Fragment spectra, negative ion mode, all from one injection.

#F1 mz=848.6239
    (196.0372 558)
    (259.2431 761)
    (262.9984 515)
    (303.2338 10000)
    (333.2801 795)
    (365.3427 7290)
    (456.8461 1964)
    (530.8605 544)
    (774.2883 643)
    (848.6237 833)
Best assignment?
phosphatidylethanolamine; PE 20:4_24:1; C49H88NO8P; [M-H]-.
Peak formulas, by exact mass: m/z 196.0372 C5H11NO5P-; m/z 259.2431 C19H31-; m/z 303.2338 C20H31O2-; m/z 333.2801 C22H37O2-; m/z 365.3427 C24H45O2-; m/z 848.6237 C49H87NO8P- (precursor)

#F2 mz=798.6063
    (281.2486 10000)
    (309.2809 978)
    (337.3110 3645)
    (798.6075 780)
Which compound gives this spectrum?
C45H85NO8P-; most likely C45H86NO8P as [M-H]-. No structure assigned. Likely class: Glycerophospholipids. (p = 1.00).
Peak formulas, by exact mass: m/z 281.2486 C18H33O2-; m/z 309.2809 C20H37O2-; m/z 337.3110 C22H41O2-; m/z 798.6075 C45H85NO8P- (precursor)

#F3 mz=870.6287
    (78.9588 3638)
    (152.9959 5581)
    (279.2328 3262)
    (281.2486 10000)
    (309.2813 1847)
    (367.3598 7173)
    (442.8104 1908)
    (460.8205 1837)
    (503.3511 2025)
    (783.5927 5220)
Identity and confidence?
PS 18:2_24:0, C48H90NO10P, [M-H]-; phosphatidylserine by its class-specific fragments.
Peak formulas, by exact mass: m/z 78.9588 O3P-; m/z 152.9959 C3H6O5P-; m/z 279.2328 C18H31O2-; m/z 281.2486 C18H33O2-; m/z 309.2813 C20H37O2-; m/z 367.3598 C24H47O2-; m/z 503.3511 C27H52O6P-; m/z 783.5927 C45H84O8P- loss of C3H5NO2

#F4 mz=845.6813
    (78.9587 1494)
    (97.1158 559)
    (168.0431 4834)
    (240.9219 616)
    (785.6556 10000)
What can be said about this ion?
Lipid: SM 41:1;O2 (C46H93N2O6P, [M+HCOO]-).
Peak formulas, by exact mass: m/z 78.9587 O3P-; m/z 168.0431 C4H11NO4P-; m/z 785.6556 C45H90N2O6P- loss of C2H4O2

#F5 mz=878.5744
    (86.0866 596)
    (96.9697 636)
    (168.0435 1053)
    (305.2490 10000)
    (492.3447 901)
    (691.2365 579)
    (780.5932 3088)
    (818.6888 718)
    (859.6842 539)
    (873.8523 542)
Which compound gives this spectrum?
Unassigned.

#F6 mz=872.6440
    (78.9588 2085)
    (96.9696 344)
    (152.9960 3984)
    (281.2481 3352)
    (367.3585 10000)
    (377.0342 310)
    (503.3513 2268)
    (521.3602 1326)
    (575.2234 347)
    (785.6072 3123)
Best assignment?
phosphatidylserine; PS 18:1_24:0; C48H92NO10P; [M-H]-.
Peak formulas, by exact mass: m/z 78.9588 O3P-; m/z 152.9960 C3H6O5P-; m/z 281.2481 C18H33O2-; m/z 367.3585 C24H47O2-; m/z 503.3513 C27H52O6P-; m/z 521.3602 C27H54O7P-; m/z 785.6072 C45H86O8P- loss of C3H5NO2

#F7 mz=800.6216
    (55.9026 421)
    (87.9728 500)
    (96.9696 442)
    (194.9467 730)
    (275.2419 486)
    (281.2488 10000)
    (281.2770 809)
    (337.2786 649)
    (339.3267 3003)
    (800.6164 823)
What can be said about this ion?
C45H87NO8P-; most likely C45H88NO8P as [M-H]-. No structure assigned. Likely class: Glycerophospholipids. (p = 0.97).
Peak formulas, by exact mass: m/z 96.9696 H2O4P-; m/z 281.2488 C18H33O2-; m/z 339.3267 C22H43O2-; m/z 800.6164 C45H87NO8P- (precursor)

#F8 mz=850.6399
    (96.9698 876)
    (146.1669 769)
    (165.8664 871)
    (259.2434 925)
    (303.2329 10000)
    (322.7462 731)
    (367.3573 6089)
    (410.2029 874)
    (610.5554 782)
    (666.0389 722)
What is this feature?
C49H89NO8P-; most likely C49H90NO8P as [M-H]-. No structure assigned. Likely class: Glycerophospholipids. (p = 0.94).
Peak formulas, by exact mass: m/z 96.9698 H2O4P-; m/z 259.2434 C19H31-; m/z 303.2329 C20H31O2-; m/z 367.3573 C24H47O2-; m/z 610.5554 C41H72NO2-

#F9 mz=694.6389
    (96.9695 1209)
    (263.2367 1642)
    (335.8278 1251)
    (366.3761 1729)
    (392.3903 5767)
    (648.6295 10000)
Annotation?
C43H84NO5-; most likely C42H83NO3 as [M+HCOO]-. No structure assigned. Likely class: Sphingolipids. (p = 0.98).
Peak formulas, by exact mass: m/z 392.3903 C26H50NO-; m/z 648.6295 C42H82NO3- loss of CH2O2

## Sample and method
Source: Homo sapiens
Acquired on: Thermo Q Exactive Orbitrap
Sample: method: negative polarity, reversed-phase C18; strain: LNCaP AI; extract: butanol-methanol (1:1); material: LNCaP AI cells; chromatography: Reversed phase; Acquity CSH C18 (100 x 2.1mm, 1.7um)
Project: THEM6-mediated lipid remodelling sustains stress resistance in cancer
